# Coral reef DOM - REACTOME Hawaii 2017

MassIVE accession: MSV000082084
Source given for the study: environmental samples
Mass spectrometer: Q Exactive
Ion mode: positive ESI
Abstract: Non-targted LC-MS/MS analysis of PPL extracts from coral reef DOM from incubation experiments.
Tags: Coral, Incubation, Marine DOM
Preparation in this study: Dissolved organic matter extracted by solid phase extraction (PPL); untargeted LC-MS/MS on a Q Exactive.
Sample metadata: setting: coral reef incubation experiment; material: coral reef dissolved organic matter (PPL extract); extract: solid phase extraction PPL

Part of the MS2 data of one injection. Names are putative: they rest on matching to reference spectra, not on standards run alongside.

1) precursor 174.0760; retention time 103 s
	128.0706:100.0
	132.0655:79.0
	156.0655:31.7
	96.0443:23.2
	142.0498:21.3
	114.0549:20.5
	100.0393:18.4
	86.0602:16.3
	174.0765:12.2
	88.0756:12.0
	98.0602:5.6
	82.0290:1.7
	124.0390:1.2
Level 3: C7H11NO4 | [M+H]+ | Oxaceprol or isomer | CC(=O)N1CC(O)CC1C(=O)O. Belongs to Carboxylic acids and derivatives.
Fragment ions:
  m/z 86.0602 C4H8NO+
  m/z 114.0549 C5H8NO2+
  m/z 128.0706 C6H10NO2+
  m/z 132.0655 C5H10NO3+
  m/z 156.0655 C7H10NO3+
  m/z 174.0765 precursor

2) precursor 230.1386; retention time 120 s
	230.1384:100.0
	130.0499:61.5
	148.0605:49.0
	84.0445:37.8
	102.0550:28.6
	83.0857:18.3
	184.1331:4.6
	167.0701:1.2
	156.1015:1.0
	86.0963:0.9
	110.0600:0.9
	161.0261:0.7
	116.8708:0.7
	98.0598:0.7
C11H19NO4, [M+H]+, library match (level 2). SMILES O=C(O)CCC(NC1CCCCC1)C(=O)O.
Fragment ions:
  m/z 83.0857 C6H11+ (piece *C1CCCCC1)
  m/z 84.0445 C4H6NO+
  m/z 102.0550 C4H8NO2+
  m/z 130.0499 C5H8NO3+
  m/z 148.0605 C5H10NO4+ (piece *NC(CCC(=O)O)C(=O)O)
  m/z 184.1331 C10H18NO2+
  m/z 230.1384 precursor

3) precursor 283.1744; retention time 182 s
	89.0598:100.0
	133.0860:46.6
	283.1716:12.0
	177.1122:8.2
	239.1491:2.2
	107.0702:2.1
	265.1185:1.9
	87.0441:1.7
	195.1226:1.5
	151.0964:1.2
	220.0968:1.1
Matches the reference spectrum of Hexaethylene glycol. Formula C12H26O7, ion [M+H]+, structure OCCOCCOCCOCCOCCOCCO. Class: Organooxygen compounds.
Fragment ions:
  m/z 87.0441 C4H7O2+
  m/z 89.0598 C4H9O2+ (piece *CCOCCO)
  m/z 133.0860 C6H13O3+ (piece *CCOCCOCCO)
  m/z 151.0964 C6H15O4+ (piece *OCCOCCOCCO)
  m/z 177.1122 C8H17O4+ (piece *CCOCCOCCOCCO)
  m/z 195.1226 C8H19O5+ (piece *OCCOCCOCCOCCO)
  m/z 239.1491 C10H23O6+

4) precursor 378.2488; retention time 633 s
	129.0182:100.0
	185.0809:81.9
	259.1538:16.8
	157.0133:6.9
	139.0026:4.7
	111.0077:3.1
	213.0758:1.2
Putatively Tributyl citrate (C18H32O7, [M+NH4]+): CCCCOC(=O)CC(O)(CC(=O)OCCCC)C(=O)OCCCC A positional isomer or stereoisomer could give the same spectrum. Class: Organic acids and derivatives / Carboxylic acids and derivatives.
Fragment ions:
  m/z 111.0077 C5H3O3+
  m/z 129.0182 C5H5O4+
  m/z 157.0133 C6H5O5+
  m/z 185.0809 C9H13O4+
  m/z 259.1538 C13H23O5+

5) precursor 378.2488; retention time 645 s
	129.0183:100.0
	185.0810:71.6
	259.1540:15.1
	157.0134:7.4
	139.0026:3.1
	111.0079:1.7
[M+NH4]+, C18H32O7, CCCCOC(=O)CC(O)(CC(=O)OCCCC)C(=O)OCCCC, Tributyl citrate [level 2]. Belongs to Organic acids and derivatives / Carboxylic acids and derivatives.
Fragment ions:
  m/z 111.0079 C5H3O3+
  m/z 129.0183 C5H5O4+
  m/z 157.0134 C6H5O5+
  m/z 185.0810 C9H13O4+
  m/z 259.1540 C13H23O5+

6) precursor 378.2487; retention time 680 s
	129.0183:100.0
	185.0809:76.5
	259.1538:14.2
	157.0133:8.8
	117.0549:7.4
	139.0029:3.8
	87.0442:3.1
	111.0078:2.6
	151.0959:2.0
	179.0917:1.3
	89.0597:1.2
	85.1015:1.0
Putatively Tributyl citrate (C18H32O7, [M+NH4]+): CCCCOC(=O)CC(O)(CC(=O)OCCCC)C(=O)OCCCC.
Fragment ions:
  m/z 111.0078 C5H3O3+
  m/z 129.0183 C5H5O4+
  m/z 157.0133 C6H5O5+
  m/z 185.0809 C9H13O4+
  m/z 259.1538 C13H23O5+
